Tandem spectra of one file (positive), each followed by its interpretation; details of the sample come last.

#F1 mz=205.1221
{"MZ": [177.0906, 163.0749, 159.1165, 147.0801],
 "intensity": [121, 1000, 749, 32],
 "label": ["C11H13O2+", "C10H11O2+", "C12H15+", ""]}
Ion formula C13H17O2+; adduct and structure open. Class: Phenylpropanoic acids. Estimated probability 1.00. RT 379 s.

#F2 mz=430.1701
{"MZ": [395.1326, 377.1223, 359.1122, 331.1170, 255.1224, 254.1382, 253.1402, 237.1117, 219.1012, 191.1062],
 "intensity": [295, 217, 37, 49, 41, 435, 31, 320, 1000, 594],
 "label": ["C19H23O9+", "C19H21O8+", "", "C18H19O6+", "C13H19O5+", "C13H20NO4+", "", "C13H17O4+", "C13H15O3+", "C12H15O2+"]}
Ion formula C19H28NO10+; adduct and structure open. Estimated probability 0.98. RT 388 s.

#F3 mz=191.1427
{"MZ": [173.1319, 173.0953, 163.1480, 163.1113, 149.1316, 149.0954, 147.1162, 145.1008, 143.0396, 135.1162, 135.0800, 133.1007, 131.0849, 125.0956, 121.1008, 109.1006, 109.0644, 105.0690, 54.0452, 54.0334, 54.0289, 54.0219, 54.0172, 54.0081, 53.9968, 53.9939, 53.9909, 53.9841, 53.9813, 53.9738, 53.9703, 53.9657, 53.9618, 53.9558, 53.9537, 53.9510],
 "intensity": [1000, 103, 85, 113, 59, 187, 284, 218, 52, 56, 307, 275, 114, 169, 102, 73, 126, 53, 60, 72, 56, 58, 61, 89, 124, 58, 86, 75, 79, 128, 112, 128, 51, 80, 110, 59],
 "label": ["C13H17+", "", "C12H19+", "C11H15O+", "C11H17+", "C10H13O+", "C11H15+", "C11H13+", "", "C10H15+", "C9H11O+", "C10H13+", "C10H11+", "C8H13O+", "C9H13+", "C8H13+", "C7H9O+", "C8H9+", "", "", "", "", "", "", "", "", "", "", "", "", "", "", "", "", "", ""]}
Ion formula C13H19O+; adduct and structure open. Estimated probability 0.99. RT 405 s.

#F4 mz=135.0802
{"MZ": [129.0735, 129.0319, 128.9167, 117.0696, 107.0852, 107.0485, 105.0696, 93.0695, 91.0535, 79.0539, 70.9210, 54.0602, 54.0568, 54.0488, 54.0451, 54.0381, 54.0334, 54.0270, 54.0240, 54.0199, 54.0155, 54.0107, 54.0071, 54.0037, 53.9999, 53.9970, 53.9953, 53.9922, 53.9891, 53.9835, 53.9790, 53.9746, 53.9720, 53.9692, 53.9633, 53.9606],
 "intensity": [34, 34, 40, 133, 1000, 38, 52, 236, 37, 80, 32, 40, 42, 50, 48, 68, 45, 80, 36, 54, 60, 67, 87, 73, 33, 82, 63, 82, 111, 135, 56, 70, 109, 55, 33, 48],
 "label": ["", "", "", "C9H9+", "C8H11+", "", "C8H9+", "C7H9+", "", "C6H7+", "", "", "", "", "", "", "", "", "", "", "", "", "", "", "", "", "", "", "", "", "", "", "", "", "", ""]}
Ion formula C9H11O+; adduct and structure open. Estimated probability 0.99. RT 413 s.

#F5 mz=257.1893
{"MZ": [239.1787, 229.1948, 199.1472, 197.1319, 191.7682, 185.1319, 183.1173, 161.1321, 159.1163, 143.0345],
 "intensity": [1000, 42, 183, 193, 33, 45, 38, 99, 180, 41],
 "label": ["C18H23+", "C17H25+", "C15H19+", "C15H17+", "", "C14H17+", "", "C12H17+", "C12H15+", ""]}
Ion formula C18H25O+; adduct and structure open. Estimated probability 1.00. RT 415 s.
Structure candidates for C18H24O [M+H]+, most likely first: CC12CC=C3C4=C(CCCC4)CCC3C1CCC2=O (0.21); CC12CCC3C(C=C4C=CCCC43C)C1CCC2=O (0.05); Cc1ccc2c(c1)C1(C)CCCC(C)(C=O)C1CC2 (0.03); none of these (0.71)

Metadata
Sample origin: Homo sapiens
Acquired on: LTQ Orbitrap
Method: positive ionization, DDA, LTQ Orbitrap
Time: 120 min
Material: urine
Treatment: blueberry (Vaccinium corymbosum) supplement
Data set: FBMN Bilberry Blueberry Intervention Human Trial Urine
